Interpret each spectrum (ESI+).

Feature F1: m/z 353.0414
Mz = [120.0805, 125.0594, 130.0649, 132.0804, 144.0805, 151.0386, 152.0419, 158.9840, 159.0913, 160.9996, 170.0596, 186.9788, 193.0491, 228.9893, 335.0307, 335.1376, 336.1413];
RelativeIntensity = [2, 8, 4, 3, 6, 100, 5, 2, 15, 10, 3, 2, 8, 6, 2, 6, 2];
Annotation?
C16H14ClO7+; most likely C16H13ClO7 as [M+H]+. No structure assigned. Estimated probability 0.93. Retention time: 206 s.
Assigned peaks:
- m/z 125.0594 C7H9O2+
- m/z 151.0386 C8H7O3+
- m/z 160.9996 C6H6ClO3+ (loss of C10H8O4)
- m/z 193.0491 C10H9O4+ (loss of C6H5ClO3)
- m/z 228.9893 C9H6ClO5+ (loss of C7H8O2)

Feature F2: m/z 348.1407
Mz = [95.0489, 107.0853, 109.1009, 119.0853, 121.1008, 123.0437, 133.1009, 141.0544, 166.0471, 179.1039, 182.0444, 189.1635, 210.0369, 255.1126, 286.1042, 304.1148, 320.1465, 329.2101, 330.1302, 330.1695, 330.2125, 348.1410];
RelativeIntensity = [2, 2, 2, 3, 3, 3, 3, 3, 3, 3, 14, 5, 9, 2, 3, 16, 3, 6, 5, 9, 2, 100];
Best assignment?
C16H23NNaO6+; most likely C16H23NO6 as [M+Na]+. No structure assigned. Estimated probability 0.99. Retention time: 234 s.
Assigned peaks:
- m/z 95.0489 C6H7O+
- m/z 107.0853 C8H11+
- m/z 109.1009 C8H13+
- m/z 119.0853 C9H11+
- m/z 123.0437 C7H7O2+
- m/z 133.1009 C10H13+
- m/z 141.0544 C7H9O3+
- m/z 166.0471 C6H9NNaO3+ (loss of C10H14O3)
- m/z 179.1039 C9H16NaO2+ (loss of C7H7NO4)
- m/z 182.0444 C8H8NO4+ (loss of C8H15NaO2)
- m/z 189.1635 C14H21+ (loss of C2H2NNaO6)
- m/z 210.0369 C7H9NNaO5+ (loss of C9H14O)
- m/z 286.1042 C14H17NNaO4+ (loss of C2H6O2)
- m/z 304.1148 C14H19NNaO5+ (loss of C2H4O)
- m/z 320.1465 C15H23NNaO5+ (loss of CO)
- m/z 330.1302 C16H21NNaO5+ (loss of H2O)
- m/z 348.1410 C16H23NNaO6+ precursor

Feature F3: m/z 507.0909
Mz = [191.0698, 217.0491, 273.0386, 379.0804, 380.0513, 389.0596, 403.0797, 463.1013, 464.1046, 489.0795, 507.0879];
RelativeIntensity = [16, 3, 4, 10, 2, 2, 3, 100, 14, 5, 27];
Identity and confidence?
Best ion formula, uncertain: C26H19O11+. Estimated probability 0.68. Retention time: 252 s.
Assigned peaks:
- m/z 191.0698 C11H11O3+
- m/z 379.0804 C21H15O7+ (loss of C5H4O4)
- m/z 463.1013 C25H19O9+ (loss of CO2)
- m/z 489.0795 C26H17O10+ (loss of H2O)
- m/z 507.0879 C26H19O11+ precursor

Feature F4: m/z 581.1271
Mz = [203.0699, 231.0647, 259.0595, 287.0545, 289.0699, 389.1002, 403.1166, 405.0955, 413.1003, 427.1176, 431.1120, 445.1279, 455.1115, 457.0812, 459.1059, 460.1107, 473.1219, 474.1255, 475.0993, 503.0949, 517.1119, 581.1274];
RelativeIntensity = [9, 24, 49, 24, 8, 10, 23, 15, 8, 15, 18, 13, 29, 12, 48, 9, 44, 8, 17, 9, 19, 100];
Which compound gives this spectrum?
C29H25O13+; most likely C29H24O13 as [M+H]+. No structure assigned. Estimated probability 0.91. Retention time: 262 s.
Assigned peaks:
- m/z 203.0699 C12H11O3+
- m/z 231.0647 C13H11O4+
- m/z 259.0595 C14H11O5+
- m/z 287.0545 C15H11O6+
- m/z 289.0699 C15H13O6+
- m/z 389.1002 C23H17O6+ (loss of C6H8O7)
- m/z 403.1166 C24H19O6+ (loss of C5H6O7)
- m/z 405.0955 C23H17O7+ (loss of C6H8O6)
- m/z 413.1003 C25H17O6+ (loss of C4H8O7)
- m/z 427.1176 C26H19O6+ (loss of C3H6O7)
- m/z 431.1120 C25H19O7+ (loss of C4H6O6)
- m/z 445.1279 C26H21O7+ (loss of C3H4O6)
- m/z 455.1115 C27H19O7+ (loss of C2H6O6)
- m/z 459.1059 C26H19O8+ (loss of C3H6O5)
- m/z 473.1219 C27H21O8+ (loss of C2H4O5)
- m/z 503.0949 C27H19O10+ (loss of C2H6O3)
- m/z 517.1119 C28H21O10+ (loss of CH2O2 + H2O)
- m/z 581.1274 C29H25O13+ precursor

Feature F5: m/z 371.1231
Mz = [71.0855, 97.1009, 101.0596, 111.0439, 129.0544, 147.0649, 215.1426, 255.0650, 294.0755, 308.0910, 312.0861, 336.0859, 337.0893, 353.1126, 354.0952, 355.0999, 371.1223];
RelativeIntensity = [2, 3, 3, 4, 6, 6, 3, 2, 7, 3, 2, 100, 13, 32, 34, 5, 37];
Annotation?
The ion is C19H19N2O6+. Estimated probability 0.97. Retention time: 264 s.
Assigned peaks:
- m/z 129.0544 C6H9O3+
- m/z 147.0649 C6H11O4+
- m/z 294.0755 C17H12NO4+ (loss of C2H7NO2)
- m/z 336.0859 C19H14NO5+ (loss of H2O + NH3)
- m/z 353.1126 C19H17N2O5+ (loss of H2O)
- m/z 354.0952 C19H16NO6+ (loss of NH3)
- m/z 371.1223 C19H19N2O6+ precursor

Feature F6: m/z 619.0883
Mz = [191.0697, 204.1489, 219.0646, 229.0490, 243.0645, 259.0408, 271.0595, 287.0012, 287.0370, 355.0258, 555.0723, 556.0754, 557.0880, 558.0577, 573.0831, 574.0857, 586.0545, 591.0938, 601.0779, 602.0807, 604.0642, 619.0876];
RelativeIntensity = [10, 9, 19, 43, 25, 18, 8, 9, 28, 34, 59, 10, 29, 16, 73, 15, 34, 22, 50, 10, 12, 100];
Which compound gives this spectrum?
Best formula C19H22F3N4O14P as [M+H]+; not identified further. Retention time: 307 s.
Assigned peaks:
- m/z 204.1489 C12H18N3+
- m/z 555.0723 C18H19F3N4O11P+ (loss of CH2O2 + H2O)
- m/z 557.0880 C18H21F3N4O11P+ (loss of CH2O3)
- m/z 558.0577 C17H18F3N4O12P+•
- m/z 573.0831 C18H21F3N4O12P+ (loss of CH2O2)
- m/z 586.0545 C18H18F3N4O13P+•
- m/z 591.0938 C18H23F3N4O13P+ (loss of CO)
- m/z 601.0779 C19H21F3N4O13P+ (loss of H2O)
- m/z 604.0642 C18H20F3N4O14P+•
- m/z 619.0876 C19H23F3N4O14P+ precursor

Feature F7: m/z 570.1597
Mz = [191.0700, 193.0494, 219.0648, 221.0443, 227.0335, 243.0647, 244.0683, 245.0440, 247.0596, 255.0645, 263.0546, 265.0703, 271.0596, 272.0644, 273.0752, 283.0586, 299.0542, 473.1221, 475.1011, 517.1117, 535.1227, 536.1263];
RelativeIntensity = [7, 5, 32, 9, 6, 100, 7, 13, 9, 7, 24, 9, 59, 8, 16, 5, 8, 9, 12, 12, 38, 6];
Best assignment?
C28H28NO12+; most likely C28H24O12 as [M+NH4]+. No structure assigned. Estimated probability 0.91. Retention time: 314 s.
Assigned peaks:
- m/z 191.0700 C11H11O3+
- m/z 193.0494 C10H9O4+
- m/z 219.0648 C12H11O4+
- m/z 221.0443 C11H9O5+
- m/z 227.0335 C13H7O4+
- m/z 243.0647 C14H11O4+
- m/z 245.0440 C13H9O5+
- m/z 247.0596 C13H11O5+
- m/z 255.0645 C15H11O4+
- m/z 263.0546 C13H11O6+
- m/z 265.0703 C13H13O6+
- m/z 271.0596 C15H11O5+
- m/z 273.0752 C15H13O5+
- m/z 283.0586 C16H11O5+
- m/z 299.0542 C16H11O6+
- m/z 473.1221 C27H21O8+ (loss of CH7NO4)
- m/z 475.1011 C26H19O9+ (loss of C2H9NO3)
- m/z 517.1117 C28H21O10+ (loss of 2 H2O + NH3)
- m/z 535.1227 C28H23O11+ (loss of H2O + NH3)

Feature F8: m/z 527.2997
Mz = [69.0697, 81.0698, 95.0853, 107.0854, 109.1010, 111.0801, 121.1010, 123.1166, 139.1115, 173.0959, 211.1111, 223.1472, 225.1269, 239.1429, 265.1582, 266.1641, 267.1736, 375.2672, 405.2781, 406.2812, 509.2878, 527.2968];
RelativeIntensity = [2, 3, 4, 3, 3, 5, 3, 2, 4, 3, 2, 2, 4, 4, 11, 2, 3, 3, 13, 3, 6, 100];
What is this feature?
Level 4: C31H43O7+. Retention time: 319 s.
Assigned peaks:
- m/z 69.0697 C5H9+
- m/z 81.0698 C6H9+
- m/z 95.0853 C7H11+
- m/z 107.0854 C8H11+
- m/z 109.1010 C8H13+
- m/z 111.0801 C7H11O+
- m/z 123.1166 C9H15+
- m/z 139.1115 C9H15O+
- m/z 173.0959 C12H13O+
- m/z 211.1111 C15H15O+
- m/z 223.1472 C17H19+
- m/z 225.1269 C16H17O+
- m/z 239.1429 C17H19O+
- m/z 265.1582 C19H21O+
- m/z 267.1736 C19H23O+
- m/z 375.2672 C27H35O+ (loss of C4H8O6)
- m/z 405.2781 C28H37O2+ (loss of C3H6O5)
- m/z 509.2878 C31H41O6+ (loss of H2O)
- m/z 527.2968 C31H43O7+ precursor

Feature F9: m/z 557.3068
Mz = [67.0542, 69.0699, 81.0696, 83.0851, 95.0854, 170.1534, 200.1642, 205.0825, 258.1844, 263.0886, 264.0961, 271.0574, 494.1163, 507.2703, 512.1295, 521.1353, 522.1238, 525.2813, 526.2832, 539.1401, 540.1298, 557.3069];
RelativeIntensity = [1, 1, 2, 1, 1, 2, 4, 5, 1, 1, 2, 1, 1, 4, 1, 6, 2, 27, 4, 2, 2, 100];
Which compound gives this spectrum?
The ion is C30H46NaO8+. Estimated probability 0.95. Retention time: 358 s.
Assigned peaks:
- m/z 67.0542 C5H7+
- m/z 81.0696 C6H9+
- m/z 205.0825 C10H14NaO3+
- m/z 525.2813 C29H42NaO7+ (loss of CH4O)
- m/z 557.3069 C30H46NaO8+ precursor

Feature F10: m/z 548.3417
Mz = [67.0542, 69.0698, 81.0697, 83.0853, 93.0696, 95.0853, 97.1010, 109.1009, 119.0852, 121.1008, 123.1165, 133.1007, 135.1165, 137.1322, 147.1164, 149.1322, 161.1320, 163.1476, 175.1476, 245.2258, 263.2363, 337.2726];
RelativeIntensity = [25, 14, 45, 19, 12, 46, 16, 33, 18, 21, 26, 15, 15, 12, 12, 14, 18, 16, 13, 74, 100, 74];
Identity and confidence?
C27H50NO10+; most likely C27H46O10 as [M+NH4]+. No structure assigned. Class: Fatty Acyls. Estimated probability 0.92. Retention time: 392 s.
Assigned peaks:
- m/z 67.0542 C5H7+
- m/z 69.0698 C5H9+
- m/z 81.0697 C6H9+
- m/z 83.0853 C6H11+
- m/z 93.0696 C7H9+
- m/z 95.0853 C7H11+
- m/z 97.1010 C7H13+
- m/z 109.1009 C8H13+
- m/z 119.0852 C9H11+
- m/z 123.1165 C9H15+
- m/z 133.1007 C10H13+
- m/z 135.1165 C10H15+
- m/z 137.1322 C10H17+
- m/z 147.1164 C11H15+
- m/z 149.1322 C11H17+
- m/z 161.1320 C12H17+
- m/z 163.1476 C12H19+
- m/z 175.1476 C13H19+
- m/z 245.2258 C18H29+
- m/z 263.2363 C18H31O+
- m/z 337.2726 C21H37O3+

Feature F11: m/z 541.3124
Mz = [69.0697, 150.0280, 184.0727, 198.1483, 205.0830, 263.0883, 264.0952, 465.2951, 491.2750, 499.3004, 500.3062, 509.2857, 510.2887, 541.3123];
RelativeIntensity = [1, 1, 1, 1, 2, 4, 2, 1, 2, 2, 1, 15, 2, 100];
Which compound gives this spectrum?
C30H46NaO7+; most likely C30H46O7 as [M+Na]+. No structure assigned. Estimated probability 0.98. Retention time: 406 s.
Assigned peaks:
- m/z 205.0830 C10H14NaO3+
- m/z 263.0883 C12H16NaO5+
- m/z 465.2951 C28H42NaO4+ (loss of C2H4O3)
- m/z 499.3004 C28H44NaO6+ (loss of C2H2O)
- m/z 509.2857 C29H42NaO6+ (loss of CH4O)
- m/z 541.3123 C30H46NaO7+ precursor

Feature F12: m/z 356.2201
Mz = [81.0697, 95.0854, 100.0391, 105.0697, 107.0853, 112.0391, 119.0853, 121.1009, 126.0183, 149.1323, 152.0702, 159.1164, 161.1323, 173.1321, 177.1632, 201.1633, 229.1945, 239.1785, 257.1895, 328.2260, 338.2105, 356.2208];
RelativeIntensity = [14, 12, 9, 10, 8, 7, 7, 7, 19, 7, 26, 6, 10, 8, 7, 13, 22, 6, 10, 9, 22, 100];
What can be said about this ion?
Best ion formula, uncertain: C22H30NO3+. Estimated probability 0.76. Retention time: 442 s.
Assigned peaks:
- m/z 81.0697 C6H9+
- m/z 95.0854 C7H11+
- m/z 100.0391 C4H6NO2+
- m/z 105.0697 C8H9+
- m/z 107.0853 C8H11+
- m/z 112.0391 C5H6NO2+
- m/z 119.0853 C9H11+
- m/z 126.0183 C5H4NO3+
- m/z 149.1323 C11H17+
- m/z 152.0702 C8H10NO2+
- m/z 159.1164 C12H15+ (loss of C10H15NO3)
- m/z 161.1323 C12H17+ (loss of C10H13NO3)
- m/z 173.1321 C13H17+ (loss of C9H13NO3)
- m/z 177.1632 C13H21+ (loss of C9H9NO3)
- m/z 201.1633 C15H21+ (loss of C7H9NO3)
- m/z 229.1945 C17H25+ (loss of C5H5NO3)
- m/z 239.1785 C18H23+ (loss of C4H7NO3)
- m/z 257.1895 C18H25O+ (loss of C4H5NO2)
- m/z 328.2260 C21H30NO2+ (loss of CO)
- m/z 338.2105 C22H28NO2+ (loss of H2O)
- m/z 356.2208 C22H30NO3+ precursor

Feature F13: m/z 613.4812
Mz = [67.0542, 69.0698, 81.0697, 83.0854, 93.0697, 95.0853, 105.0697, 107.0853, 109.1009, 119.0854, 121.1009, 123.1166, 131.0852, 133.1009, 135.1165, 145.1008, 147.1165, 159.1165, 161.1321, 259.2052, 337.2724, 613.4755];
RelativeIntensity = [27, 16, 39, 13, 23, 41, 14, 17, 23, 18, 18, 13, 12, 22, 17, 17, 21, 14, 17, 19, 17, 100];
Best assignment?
DG 36:6, C39H64O5, [M+H]+ (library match). Retention time: 580 s.
Assigned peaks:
- m/z 67.0542 C5H7+
- m/z 69.0698 C5H9+
- m/z 81.0697 C6H9+
- m/z 83.0854 C6H11+
- m/z 93.0697 C7H9+
- m/z 95.0853 C7H11+
- m/z 105.0697 C8H9+
- m/z 107.0853 C8H11+
- m/z 109.1009 C8H13+
- m/z 119.0854 C9H11+
- m/z 123.1166 C9H15+
- m/z 131.0852 C10H11+
- m/z 133.1009 C10H13+
- m/z 135.1165 C10H15+
- m/z 145.1008 C11H13+
- m/z 147.1165 C11H15+
- m/z 159.1165 C12H15+
- m/z 161.1321 C12H17+
- m/z 259.2052 C18H27O+
- m/z 613.4755 C39H65O5+ precursor

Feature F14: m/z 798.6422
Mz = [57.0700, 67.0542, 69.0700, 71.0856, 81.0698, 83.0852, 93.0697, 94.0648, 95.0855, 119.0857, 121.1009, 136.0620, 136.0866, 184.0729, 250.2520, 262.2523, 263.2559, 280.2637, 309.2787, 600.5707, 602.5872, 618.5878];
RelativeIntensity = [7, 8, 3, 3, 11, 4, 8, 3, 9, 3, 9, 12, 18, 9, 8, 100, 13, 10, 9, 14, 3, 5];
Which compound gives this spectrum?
C46H88NO9+; most likely C46H87NO9 as [M+H]+. No structure assigned. Class: Sphingolipids. Estimated probability 0.92. Retention time: 680 s.
Assigned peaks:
- m/z 57.0700 C4H9+
- m/z 67.0542 C5H7+
- m/z 81.0698 C6H9+
- m/z 83.0852 C6H11+
- m/z 93.0697 C7H9+
- m/z 95.0855 C7H11+
- m/z 250.2520 C17H32N+
- m/z 262.2523 C18H32N+
- m/z 280.2637 C18H34NO+
- m/z 309.2787 C20H37O2+
- m/z 600.5707 C40H74NO2+ (loss of C6H14O7)

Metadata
Sample origin: Alternaria
Instrument: Q Exactive
Sample: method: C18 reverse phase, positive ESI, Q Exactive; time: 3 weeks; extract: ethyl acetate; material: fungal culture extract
Project: Chemical and Genetic Fungal Diversity
